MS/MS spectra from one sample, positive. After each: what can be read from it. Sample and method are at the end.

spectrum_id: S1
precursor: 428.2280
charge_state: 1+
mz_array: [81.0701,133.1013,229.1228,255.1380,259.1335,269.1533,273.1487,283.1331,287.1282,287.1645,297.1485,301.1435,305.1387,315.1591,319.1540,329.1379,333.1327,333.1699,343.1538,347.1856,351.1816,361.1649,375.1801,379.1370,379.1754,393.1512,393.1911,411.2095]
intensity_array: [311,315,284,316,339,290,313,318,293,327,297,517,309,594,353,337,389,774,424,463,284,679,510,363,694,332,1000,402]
ann: ["C6H9+","C10H13+","C15H17O2+",null,null,"C18H21O2+",null,"C18H19O3+",null,"C18H23O3+","C19H21O3+","C18H21O4+",null,"C19H23O4+","C18H23O5+","C19H21O5+ loss of C2H13NO3","C18H21O6+ loss of C3H13NO2","C19H25O5+ loss of C2H9NO3","C20H23O5+ loss of CH11NO3","C20H27O5+ loss of CH7NO3","C19H27O6+ loss of C2H7NO2","C20H25O6+ loss of CH9NO2","C21H27O6+ loss of 2 H2O + NH3",null,"C20H27O7+ loss of CH7NO",null,"C21H29O7+ loss of H2O + NH3",null]
Interpretation: C21H34NO8+; most likely C21H30O8 as [M+NH4]+. No structure assigned. Eluted at 7.5 min.

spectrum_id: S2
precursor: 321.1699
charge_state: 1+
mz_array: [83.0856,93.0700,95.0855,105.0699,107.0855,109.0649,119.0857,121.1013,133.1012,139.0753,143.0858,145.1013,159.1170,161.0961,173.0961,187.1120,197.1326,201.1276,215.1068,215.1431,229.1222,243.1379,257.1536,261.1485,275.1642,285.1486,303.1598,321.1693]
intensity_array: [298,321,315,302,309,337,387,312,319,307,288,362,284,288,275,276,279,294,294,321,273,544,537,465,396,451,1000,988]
ann: ["C6H11+","C7H9+","C7H11+","C8H9+","C8H11+","C7H9O+","C9H11+","C9H13+","C10H13+","C8H11O2+","C11H11+","C11H13+","C12H15+","C11H13O+","C12H13O+","C13H15O+","C15H17+","C14H17O+","C14H15O2+","C15H19O+","C15H17O2+ loss of C3H8O3","C16H19O2+ loss of C2H6O3","C17H21O2+ loss of CH2O2 + H2O","C16H21O3+ loss of C2H4O2","C17H23O3+ loss of CH2O2","C18H21O3+ loss of 2 H2O","C18H23O4+ loss of H2O","precursor"]
Interpretation: Ion formula C18H25O5+; adduct and structure open. Eluted at 7.5 min.

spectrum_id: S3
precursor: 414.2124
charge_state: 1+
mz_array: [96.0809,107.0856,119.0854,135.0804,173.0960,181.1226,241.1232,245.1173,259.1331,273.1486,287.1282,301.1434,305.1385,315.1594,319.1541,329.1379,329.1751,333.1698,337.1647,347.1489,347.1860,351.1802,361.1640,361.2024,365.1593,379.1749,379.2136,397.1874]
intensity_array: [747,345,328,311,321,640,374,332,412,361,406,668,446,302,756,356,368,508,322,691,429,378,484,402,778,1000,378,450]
ann: [null,"C8H11+","C9H11+","C9H11O+","C12H13O+","C11H17O2+",null,null,null,"C17H21O3+","C17H19O4+","C18H21O4+","C17H21O5+","C19H23O4+ loss of CH9NO4","C18H23O5+ loss of C2H9NO3","C19H21O5+ loss of CH11NO3",null,"C19H25O5+ loss of CH7NO3","C18H25O6+ loss of C2H7NO2","C19H23O6+ loss of CH9NO2",null,"C19H27O6+ loss of CH5NO2","C20H25O6+ loss of 2 H2O + NH3",null,"C19H25O7+ loss of CH7NO","C20H27O7+ loss of H2O + NH3",null,null]
Interpretation: Ion formula C20H32NO8+; adduct and structure open. Eluted at 7.5 min.

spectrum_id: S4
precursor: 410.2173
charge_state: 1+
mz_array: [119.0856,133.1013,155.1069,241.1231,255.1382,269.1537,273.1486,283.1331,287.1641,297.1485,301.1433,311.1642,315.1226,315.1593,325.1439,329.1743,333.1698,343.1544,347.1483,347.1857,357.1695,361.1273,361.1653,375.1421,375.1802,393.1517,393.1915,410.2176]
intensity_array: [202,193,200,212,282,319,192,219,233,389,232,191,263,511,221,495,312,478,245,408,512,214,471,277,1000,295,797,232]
ann: ["C9H11+","C10H13+","C9H15O2+",null,null,"C18H21O2+","C17H21O3+","C18H19O3+","C18H23O3+","C19H21O3+","C18H21O4+","C20H23O3+ loss of CH9NO4","C18H19O5+ loss of C3H13NO2","C19H23O4+ loss of C2H9NO3","C20H21O4+ loss of CH11NO3","C20H25O4+ loss of CH7NO3","C19H25O5+ loss of C2H7NO2","C20H23O5+ loss of CH9NO2","C19H23O6+ loss of C2H9NO","C20H27O5+ loss of CH5NO2","C21H25O5+ loss of 2 H2O + NH3",null,"C20H25O6+ loss of CH7NO",null,"C21H27O6+ loss of H2O + NH3",null,"C21H29O7+ loss of NH3","precursor"]
Interpretation: C21H32NO7+; most likely C21H28O7 as [M+NH4]+. No structure assigned. Eluted at 7.4 min.

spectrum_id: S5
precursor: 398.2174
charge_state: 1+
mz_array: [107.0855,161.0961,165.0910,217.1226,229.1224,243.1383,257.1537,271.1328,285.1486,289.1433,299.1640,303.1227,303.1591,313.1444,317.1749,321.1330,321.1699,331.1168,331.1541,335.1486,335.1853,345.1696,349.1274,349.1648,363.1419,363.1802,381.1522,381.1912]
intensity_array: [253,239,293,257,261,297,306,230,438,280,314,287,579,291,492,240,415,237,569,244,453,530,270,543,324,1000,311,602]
ann: ["C8H11+","C11H13O+","C10H13O2+","C14H17O2+",null,null,"C17H21O2+","C17H19O3+","C18H21O3+","C17H21O4+","C19H23O3+ loss of CH9NO4","C17H19O5+ loss of C3H13NO2","C18H23O4+ loss of C2H9NO3","C19H21O4+ loss of CH11NO3","C19H25O4+ loss of CH7NO3","C17H21O6+ loss of C3H11NO","C18H25O5+ loss of C2H7NO2",null,"C19H23O5+ loss of CH9NO2","C18H23O6+ loss of C2H9NO","C19H27O5+ loss of CH5NO2","C20H25O5+ loss of 2 H2O + NH3",null,"C19H25O6+ loss of CH7NO",null,"C20H27O6+ loss of H2O + NH3",null,"C20H29O7+ loss of NH3"]
Interpretation: C20H32NO7+; most likely C20H28O7 as [M+NH4]+. No structure assigned. Eluted at 7.5 min.

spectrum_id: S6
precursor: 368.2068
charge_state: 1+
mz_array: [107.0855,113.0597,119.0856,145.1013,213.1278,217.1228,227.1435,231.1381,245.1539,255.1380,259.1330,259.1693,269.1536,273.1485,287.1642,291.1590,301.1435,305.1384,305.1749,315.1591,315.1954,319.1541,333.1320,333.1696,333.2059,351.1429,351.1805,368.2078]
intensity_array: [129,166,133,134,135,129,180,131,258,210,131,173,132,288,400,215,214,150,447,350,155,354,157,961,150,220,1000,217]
ann: ["C8H11+","C6H9O2+","C9H11+","C11H13+",null,"C14H17O2+","C16H19O+","C15H19O2+","C16H21O2+","C17H19O2+","C16H19O3+","C17H23O2+","C18H21O2+ loss of CH9NO4","C17H21O3+ loss of C2H9NO3","C18H23O3+ loss of CH7NO3","C17H23O4+ loss of C2H7NO2","C18H21O4+ loss of CH9NO2","C17H21O5+ loss of C2H9NO","C18H25O4+ loss of CH5NO2","C19H23O4+ loss of 2 H2O + NH3",null,"C18H23O5+ loss of CH7NO",null,"C19H25O5+ loss of H2O + NH3",null,null,"C19H27O6+ loss of NH3","precursor"]
Interpretation: C19H30NO6+; most likely C19H26O6 as [M+NH4]+. No structure assigned. Eluted at 7.5 min.

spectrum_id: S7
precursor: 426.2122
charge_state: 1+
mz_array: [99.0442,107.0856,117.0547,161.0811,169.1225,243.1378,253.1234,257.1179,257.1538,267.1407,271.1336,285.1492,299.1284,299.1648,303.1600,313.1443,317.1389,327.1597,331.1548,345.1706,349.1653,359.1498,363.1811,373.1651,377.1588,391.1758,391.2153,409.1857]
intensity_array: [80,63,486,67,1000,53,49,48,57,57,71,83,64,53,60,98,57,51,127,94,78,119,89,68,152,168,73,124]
ann: ["C5H7O2+","C8H11+","C5H9O3+","C7H13O4+","C10H17O2+","C16H19O2+",null,null,"C17H21O2+",null,null,"C18H21O3+","C18H19O4+","C19H23O3+","C18H23O4+","C19H21O4+","C18H21O5+","C20H23O4+ loss of CH9NO4","C19H23O5+ loss of C2H9NO3","C20H25O5+ loss of CH7NO3","C19H25O6+ loss of C2H7NO2","C20H23O6+ loss of CH9NO2","C20H27O6+ loss of CH5NO2","C21H25O6+ loss of 2 H2O + NH3","C20H25O7+ loss of CH7NO","C21H27O7+ loss of H2O + NH3",null,"C21H29O8+ loss of NH3"]
Interpretation: C21H32NO8+; most likely C21H28O8 as [M+NH4]+. No structure assigned. Eluted at 7.5 min.

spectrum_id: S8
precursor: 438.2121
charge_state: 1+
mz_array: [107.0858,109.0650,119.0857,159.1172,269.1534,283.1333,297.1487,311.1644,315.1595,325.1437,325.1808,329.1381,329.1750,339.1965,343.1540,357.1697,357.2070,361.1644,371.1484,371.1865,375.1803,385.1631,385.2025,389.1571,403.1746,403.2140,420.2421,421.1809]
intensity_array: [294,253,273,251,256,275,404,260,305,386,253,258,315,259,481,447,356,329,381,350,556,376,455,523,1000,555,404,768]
ann: ["C8H11+","C7H9O+","C9H11+","C12H15+","C18H21O2+",null,"C19H21O3+","C20H23O3+","C19H23O4+","C20H21O4+","C21H25O3+","C19H21O5+","C20H25O4+",null,"C20H23O5+ loss of C2H9NO3","C21H25O5+ loss of CH7NO3",null,"C20H25O6+ loss of C2H7NO2","C21H23O6+ loss of CH9NO2",null,"C21H27O6+ loss of CH5NO2",null,null,null,"C22H27O7+ loss of H2O + NH3",null,null,null]
Interpretation: C22H32NO8+; most likely C22H28O8 as [M+NH4]+. No structure assigned. Eluted at 7.4 min.

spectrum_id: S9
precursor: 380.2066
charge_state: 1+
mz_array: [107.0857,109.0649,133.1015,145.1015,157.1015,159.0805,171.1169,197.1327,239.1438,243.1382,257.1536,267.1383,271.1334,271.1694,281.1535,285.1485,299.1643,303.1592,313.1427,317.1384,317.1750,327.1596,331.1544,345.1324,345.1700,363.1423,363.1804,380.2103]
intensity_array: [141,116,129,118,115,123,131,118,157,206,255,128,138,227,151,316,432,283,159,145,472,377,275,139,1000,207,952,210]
ann: ["C8H11+","C7H9O+","C10H13+","C11H13+","C12H13+","C11H11O+","C13H15+","C15H17+","C17H19O+","C16H19O2+","C17H21O2+","C18H19O2+","C17H19O3+","C18H23O2+","C19H21O2+ loss of CH9NO4","C18H21O3+ loss of C2H9NO3","C19H23O3+ loss of CH7NO3","C18H23O4+ loss of C2H7NO2",null,"C18H21O5+ loss of C2H9NO","C19H25O4+ loss of CH5NO2","C20H23O4+ loss of 2 H2O + NH3","C19H23O5+ loss of CH7NO",null,"C20H25O5+ loss of H2O + NH3",null,"C20H27O6+ loss of NH3","precursor"]
Interpretation: C20H30NO6+; most likely C20H26O6 as [M+NH4]+. No structure assigned. Eluted at 7.4 min.

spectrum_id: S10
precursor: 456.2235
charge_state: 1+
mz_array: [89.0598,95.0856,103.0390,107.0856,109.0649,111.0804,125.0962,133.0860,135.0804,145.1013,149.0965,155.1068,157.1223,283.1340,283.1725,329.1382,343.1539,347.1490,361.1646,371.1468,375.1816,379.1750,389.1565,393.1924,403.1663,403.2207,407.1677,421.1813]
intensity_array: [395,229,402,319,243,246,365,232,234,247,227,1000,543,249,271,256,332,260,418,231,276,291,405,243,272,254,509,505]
ann: ["C4H9O2+","C7H11+","C4H7O3+","C8H11+","C7H9O+","C7H11O+","C8H13O+","C6H13O3+","C9H11O+","C11H13+","C10H13O+","C9H15O2+","C9H17O2+",null,null,"C19H21O5+","C20H23O5+","C19H23O6+","C20H25O6+ loss of C2H9NO3",null,"C21H27O6+ loss of CH7NO3","C20H27O7+ loss of C2H7NO2",null,null,null,"C19H33NO8+•",null,null]
Interpretation: Ion formula C22H34NO9+; adduct and structure open. Eluted at 7.5 min.

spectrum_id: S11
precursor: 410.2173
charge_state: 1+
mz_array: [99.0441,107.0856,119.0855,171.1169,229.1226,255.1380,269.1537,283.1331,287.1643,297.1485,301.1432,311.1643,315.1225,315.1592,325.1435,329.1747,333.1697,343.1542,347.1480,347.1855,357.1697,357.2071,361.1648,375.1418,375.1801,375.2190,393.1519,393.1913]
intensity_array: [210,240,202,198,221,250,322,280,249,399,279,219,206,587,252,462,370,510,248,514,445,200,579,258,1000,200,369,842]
ann: ["C5H7O2+","C8H11+","C9H11+","C13H15+","C15H17O2+",null,"C18H21O2+","C18H19O3+","C18H23O3+","C19H21O3+","C18H21O4+","C20H23O3+ loss of CH9NO4","C18H19O5+ loss of C3H13NO2","C19H23O4+ loss of C2H9NO3","C20H21O4+ loss of CH11NO3","C20H25O4+ loss of CH7NO3","C19H25O5+ loss of C2H7NO2","C20H23O5+ loss of CH9NO2",null,"C20H27O5+ loss of CH5NO2","C21H25O5+ loss of 2 H2O + NH3",null,"C20H25O6+ loss of CH7NO",null,"C21H27O6+ loss of H2O + NH3",null,null,"C21H29O7+ loss of NH3"]
Interpretation: C21H32NO7+; most likely C21H28O7 as [M+NH4]+. No structure assigned. Eluted at 7.5 min.

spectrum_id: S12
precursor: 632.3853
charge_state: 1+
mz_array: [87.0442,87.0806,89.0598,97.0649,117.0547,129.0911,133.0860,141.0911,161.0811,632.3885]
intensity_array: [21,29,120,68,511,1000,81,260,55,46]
ann: [null,null,"C4H9O2+","C6H9O+","C5H9O3+","C7H13O2+","C6H13O3+","C8H13O2+","C7H13O4+","precursor"]
Interpretation: C28H58NO14+; most likely C28H54O14 as [M+NH4]+. No structure assigned. Eluted at 7.5 min.

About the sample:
Source given for the study: Ocean Environmental Samples
MS platform: Q Exactive
Method: Q Exactive
Dataset: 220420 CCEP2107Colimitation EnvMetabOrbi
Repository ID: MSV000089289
